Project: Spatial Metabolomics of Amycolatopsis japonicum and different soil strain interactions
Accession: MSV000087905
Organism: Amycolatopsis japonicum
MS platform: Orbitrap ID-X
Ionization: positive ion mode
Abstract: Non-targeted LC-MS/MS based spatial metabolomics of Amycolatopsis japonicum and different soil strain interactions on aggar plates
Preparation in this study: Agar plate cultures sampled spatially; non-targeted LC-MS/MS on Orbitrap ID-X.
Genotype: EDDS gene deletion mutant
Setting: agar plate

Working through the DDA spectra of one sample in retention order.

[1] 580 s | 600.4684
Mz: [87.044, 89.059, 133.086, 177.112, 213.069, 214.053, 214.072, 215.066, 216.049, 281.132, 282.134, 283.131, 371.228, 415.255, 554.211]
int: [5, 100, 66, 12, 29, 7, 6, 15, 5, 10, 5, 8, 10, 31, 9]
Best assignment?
Polidocanol, CCCCCCCCCCCCOCCOCCOCCOCCOCCOCCOCCOCCOCCO or a close isomer (C30H62O10, [M+NH4]+). Class: Organooxygen compounds.
Fragment ions: 415.255 C18H39O10+; 371.228 C16H35O9+; 177.112 C8H17O4+; 133.086 C6H13O3+; 89.059 C4H9O2+; 87.044 C4H7O2+
Candidates for C30H62O10 [M+NH4]+, with the chance of each: 0.40 Polidocanol, CCCCCCCCCCCCOCCOCCOCCOCCOCCOCCOCCOCCOCCO; 0.60 something else

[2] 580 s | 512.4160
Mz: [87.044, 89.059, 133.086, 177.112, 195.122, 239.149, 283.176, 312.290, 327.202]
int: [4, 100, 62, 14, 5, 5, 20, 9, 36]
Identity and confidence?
Likely formula C26H54O8 ([M+NH4]+, ion C26H58NO8+). Class: Organooxygen compounds.
Fragment ions: 327.202 C14H31O8+; 283.176 C12H27O7+; 239.149 C10H23O6+; 195.122 C8H19O5+; 177.112 C8H17O4+; 133.086 C6H13O3+; 89.059 C4H9O2+; 87.044 C4H7O2+
Candidates for C26H54O8 [M+NH4]+, with the chance of each: 0.30 Dodecylheptaglycol, CCCCCCCCCCCCOCCOCCOCCOCCOCCOCCOCCO; 0.05 CCCCCCCCCCC(C)OCCOCCOCCOCCOCCOCCOCCO (in silico); 0.65 something else

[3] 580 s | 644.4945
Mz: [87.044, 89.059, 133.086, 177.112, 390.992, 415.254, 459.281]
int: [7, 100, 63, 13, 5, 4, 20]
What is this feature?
Likely formula C32H66O11 ([M+NH4]+, ion C32H70NO11+).
Fragment ions: 415.254 C18H39O10+; 177.112 C8H17O4+; 133.086 C6H13O3+; 89.059 C4H9O2+; 87.044 C4H7O2+
Candidates for C32H66O11 [M+NH4]+, with the chance of each: 0.37 CCCCCCCCCCCCOCCOCCOCCOCCOCCOCCOCCOCCOCCOCCO; 0.06 CC(C)CC(C)CC(CC(C)C)OCCOCCOCCOCCOCCOCCOCCOCCOCCOCCO; 0.04 CCCCCCCCCCC(C)OCCOCCOCCOCCOCCOCCOCCOCCOCCOCCO (in silico); 0.53 something else

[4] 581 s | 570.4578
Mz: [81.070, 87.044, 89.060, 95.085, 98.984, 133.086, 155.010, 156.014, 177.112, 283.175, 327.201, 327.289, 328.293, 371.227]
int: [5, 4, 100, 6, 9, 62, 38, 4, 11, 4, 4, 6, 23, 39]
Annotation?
Likely formula C29H60O9 ([M+NH4]+, ion C29H64NO9+). Class: Organooxygen compounds.
Fragment ions: 371.227 C16H35O9+; 327.201 C14H31O8+; 283.175 C12H27O7+; 177.112 C8H17O4+; 133.086 C6H13O3+; 95.085 C7H11+; 89.060 C4H9O2+; 87.044 C4H7O2+; 81.070 C6H9+
Candidates for C29H60O9 [M+NH4]+, with the chance of each: 0.26 CCCCCCCCCCCC(C)OCCOCCOCCOCCOCCOCCOCCOCCO; 0.14 CCCCCCCCCCCCCOCCOCCOCCOCCOCCOCCOCCOCCO; 0.04 CCCCCCCCCCC(CC)OCCOCCOCCOCCOCCOCCOCCOCCO (in silico); 0.03 CCCCCCC(CCCCCC)OCCOCCOCCOCCOCCOCCOCCOCCO (in silico); 0.53 something else

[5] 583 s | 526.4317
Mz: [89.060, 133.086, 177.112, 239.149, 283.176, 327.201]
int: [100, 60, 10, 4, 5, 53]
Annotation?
Likely formula C27H56O8 ([M+NH4]+, ion C27H60NO8+). Class: Organooxygen compounds.
Fragment ions: 327.201 C14H31O8+; 239.149 C10H23O6+
Candidates for C27H56O8 [M+NH4]+, with the chance of each: 0.19 CCCCCCCCCCCCCOCCOCCOCCOCCOCCOCCOCCO; 0.10 CCCCCCCCCCCC(C)OCCOCCOCCOCCOCCOCCOCCO (in silico); 0.71 something else

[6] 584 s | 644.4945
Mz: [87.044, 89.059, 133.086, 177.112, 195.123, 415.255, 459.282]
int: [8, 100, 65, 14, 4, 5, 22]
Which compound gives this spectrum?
Likely formula C32H66O11 ([M+NH4]+, ion C32H70NO11+). Class: Organooxygen compounds.
Fragment ions: 195.123 C8H19O5+; 177.112 C8H17O4+; 133.086 C6H13O3+; 89.059 C4H9O2+; 87.044 C4H7O2+
Candidates for C32H66O11 [M+NH4]+, with the chance of each: 0.37 CCCCCCCCCCCCOCCOCCOCCOCCOCCOCCOCCOCCOCCOCCO; 0.06 CC(C)CC(C)CC(CC(C)C)OCCOCCOCCOCCOCCOCCOCCOCCOCCOCCO; 0.04 CCCCCCCCCCC(C)OCCOCCOCCOCCOCCOCCOCCOCCOCCOCCO (in silico); 0.53 something else

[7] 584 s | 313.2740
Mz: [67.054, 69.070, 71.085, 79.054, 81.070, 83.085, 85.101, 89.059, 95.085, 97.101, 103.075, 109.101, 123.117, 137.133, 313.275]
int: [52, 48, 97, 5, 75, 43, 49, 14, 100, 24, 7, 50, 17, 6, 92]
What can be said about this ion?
The ion is C19H37O3+. Class: Glycerolipids.
Fragment ions: 313.275 precursor; 137.133 C10H17+; 123.117 C9H15+; 109.101 C8H13+; 103.075 C5H11O2+; 97.101 C7H13+; 95.085 C7H11+; 85.101 C6H13+; 83.085 C6H11+; 81.070 C6H9+; 79.054 C6H7+; 71.085 C5H11+; 69.070 C5H9+; 67.054 C5H7+

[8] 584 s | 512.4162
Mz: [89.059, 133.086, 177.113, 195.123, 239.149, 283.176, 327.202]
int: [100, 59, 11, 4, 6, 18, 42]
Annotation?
Likely formula C26H54O8 ([M+NH4]+, ion C26H58NO8+). Class: Organooxygen compounds.
Fragment ions: 327.202 C14H31O8+; 239.149 C10H23O6+; 195.123 C8H19O5+; 177.113 C8H17O4+; 133.086 C6H13O3+; 89.059 C4H9O2+
Candidates for C26H54O8 [M+NH4]+, with the chance of each: 0.30 Dodecylheptaglycol, CCCCCCCCCCCCOCCOCCOCCOCCOCCOCCOCCO; 0.05 CCCCCCCCCCC(C)OCCOCCOCCOCCOCCOCCOCCO (in silico); 0.65 something else

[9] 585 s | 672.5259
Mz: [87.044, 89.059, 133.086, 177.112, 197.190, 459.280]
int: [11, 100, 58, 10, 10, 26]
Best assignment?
Likely formula C34H70O11 ([M+NH4]+, ion C34H74NO11+).
Fragment ions: 459.280 C20H43O11+; 197.190 C13H25O+; 177.112 C8H17O4+; 133.086 C6H13O3+; 89.059 C4H9O2+; 87.044 C4H7O2+
Candidates for C34H70O11 [M+NH4]+, with the chance of each: 0.28 CCCCCCCCCCCCCCOCCOCCOCCOCCOCCOCCOCCOCCOCCOCCO; 0.05 CCCCCCCCCCCCC(C)OCCOCCOCCOCCOCCOCCOCCOCCOCCOCCO (in silico); 0.67 something else

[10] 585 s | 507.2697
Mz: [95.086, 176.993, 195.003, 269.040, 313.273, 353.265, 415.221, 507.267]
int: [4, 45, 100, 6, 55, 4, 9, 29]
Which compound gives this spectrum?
Lipid LPG 16:0 (C22H45O9P, [M+Na]+); chains and positions are not fixed.
Fragment ions: 507.267 precursor; 415.221 C19H37NaO6P+ (C3H8O3 lost); 353.265 C19H38NaO4+; 313.273 C19H37O3+; 269.040 C6H15NaO8P+; 195.003 C3H9NaO6P+; 176.993 C3H7NaO5P+; 95.086 C7H11+

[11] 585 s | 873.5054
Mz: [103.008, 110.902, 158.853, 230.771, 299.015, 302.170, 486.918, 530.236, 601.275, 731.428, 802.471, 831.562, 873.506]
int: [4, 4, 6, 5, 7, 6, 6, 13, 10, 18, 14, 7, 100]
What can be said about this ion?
Not annotated.

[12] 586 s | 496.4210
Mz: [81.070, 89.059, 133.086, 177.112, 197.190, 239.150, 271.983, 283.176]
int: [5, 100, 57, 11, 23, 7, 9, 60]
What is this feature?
Likely formula C26H54O7 ([M+NH4]+, ion C26H58NO7+). Class: Organooxygen compounds.
Fragment ions: 283.176 C12H27O7+; 239.150 C10H23O6+; 197.190 C13H25O+; 81.070 C6H9+
Candidates for C26H54O7 [M+NH4]+, with the chance of each: 0.30 3,6,9,12,15,18-Hexaoxadotriacontan-1-ol, CCCCCCCCCCCCCCOCCOCCOCCOCCOCCOCCO; 0.07 CCCCCCCCCCCCC(C)OCCOCCOCCOCCOCCOCCO (in silico); 0.63 something else

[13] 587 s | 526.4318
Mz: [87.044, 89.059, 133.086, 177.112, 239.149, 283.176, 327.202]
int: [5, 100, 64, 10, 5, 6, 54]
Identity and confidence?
Likely formula C27H56O8 ([M+NH4]+, ion C27H60NO8+). Class: Organooxygen compounds.
Fragment ions: 327.202 C14H31O8+; 283.176 C12H27O7+; 239.149 C10H23O6+; 87.044 C4H7O2+
Candidates for C27H56O8 [M+NH4]+, with the chance of each: 0.19 CCCCCCCCCCCCCOCCOCCOCCOCCOCCOCCOCCO; 0.10 CCCCCCCCCCCC(C)OCCOCCOCCOCCOCCOCCOCCO (in silico); 0.71 something else

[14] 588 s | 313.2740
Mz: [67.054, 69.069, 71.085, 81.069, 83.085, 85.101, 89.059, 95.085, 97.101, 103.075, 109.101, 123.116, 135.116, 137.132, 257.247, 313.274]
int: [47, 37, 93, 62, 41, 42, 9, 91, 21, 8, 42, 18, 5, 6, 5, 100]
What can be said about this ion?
The ion is C19H37O3+. Class: Glycerolipids.
Fragment ions: 313.274 precursor; 257.247 C16H33O2+ (C3H4O lost); 137.132 C10H17+; 135.116 C10H15+; 123.116 C9H15+; 109.101 C8H13+; 103.075 C5H11O2+; 97.101 C7H13+; 95.085 C7H11+; 85.101 C6H13+; 83.085 C6H11+; 81.069 C6H9+; 71.085 C5H11+; 69.069 C5H9+; 67.054 C5H7+

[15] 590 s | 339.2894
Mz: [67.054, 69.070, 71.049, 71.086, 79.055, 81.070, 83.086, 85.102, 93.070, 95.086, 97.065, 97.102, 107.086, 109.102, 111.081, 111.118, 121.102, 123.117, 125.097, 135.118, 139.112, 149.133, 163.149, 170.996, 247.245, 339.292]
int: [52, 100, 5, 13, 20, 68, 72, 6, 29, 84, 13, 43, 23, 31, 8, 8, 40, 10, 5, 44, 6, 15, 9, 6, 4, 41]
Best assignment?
Likely formula C21H40O4 ([M+H-H2O]+, ion C21H39O3+). Class: Glycerolipids.
Fragment ions: 339.292 precursor; 149.133 C11H17+; 139.112 C9H15O+; 125.097 C8H13O+; 123.117 C9H15+; 121.102 C9H13+; 111.118 C8H15+; 111.081 C7H11O+; 109.102 C8H13+; 107.086 C8H11+; 97.102 C7H13+; 97.065 C6H9O+; 95.086 C7H11+; 93.070 C7H9+; 85.102 C6H13+; 83.086 C6H11+; 81.070 C6H9+; 79.055 C6H7+; 71.086 C5H11+; 71.049 C4H7O+; 69.070 C5H9+; 67.054 C5H7+

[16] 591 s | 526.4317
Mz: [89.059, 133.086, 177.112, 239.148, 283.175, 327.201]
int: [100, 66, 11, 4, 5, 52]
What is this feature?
Likely formula C27H56O8 ([M+NH4]+, ion C27H60NO8+). Class: Organooxygen compounds.
Fragment ions: 327.201 C14H31O8+; 283.175 C12H27O7+; 239.148 C10H23O6+
Candidates for C27H56O8 [M+NH4]+, with the chance of each: 0.19 CCCCCCCCCCCCCOCCOCCOCCOCCOCCOCCOCCO; 0.10 CCCCCCCCCCCC(C)OCCOCCOCCOCCOCCOCCOCCO (in silico); 0.71 something else

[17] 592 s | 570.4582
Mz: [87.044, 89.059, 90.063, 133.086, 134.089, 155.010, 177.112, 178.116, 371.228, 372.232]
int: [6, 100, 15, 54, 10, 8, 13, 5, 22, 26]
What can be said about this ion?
Likely formula C29H60O9 ([M+NH4]+, ion C29H64NO9+). Class: Organooxygen compounds.
Fragment ions: 371.228 C16H35O9+; 177.112 C8H17O4+; 133.086 C6H13O3+; 89.059 C4H9O2+; 87.044 C4H7O2+
Candidates for C29H60O9 [M+NH4]+, with the chance of each: 0.26 CCCCCCCCCCCC(C)OCCOCCOCCOCCOCCOCCOCCOCCO; 0.14 CCCCCCCCCCCCCOCCOCCOCCOCCOCCOCCOCCOCCO; 0.04 CCCCCCCCCCC(CC)OCCOCCOCCOCCOCCOCCOCCOCCO (in silico); 0.03 CCCCCCC(CCCCCC)OCCOCCOCCOCCOCCOCCOCCOCCO (in silico); 0.53 something else

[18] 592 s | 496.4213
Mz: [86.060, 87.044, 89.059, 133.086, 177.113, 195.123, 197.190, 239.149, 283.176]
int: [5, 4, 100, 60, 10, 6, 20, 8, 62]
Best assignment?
Likely formula C26H54O7 ([M+NH4]+, ion C26H58NO7+).
Fragment ions: 239.149 C10H23O6+; 197.190 C13H25O+; 87.044 C4H7O2+
Candidates for C26H54O7 [M+NH4]+, with the chance of each: 0.30 3,6,9,12,15,18-Hexaoxadotriacontan-1-ol, CCCCCCCCCCCCCCOCCOCCOCCOCCOCCOCCO; 0.07 CCCCCCCCCCCCC(C)OCCOCCOCCOCCOCCOCCO (in silico); 0.63 something else
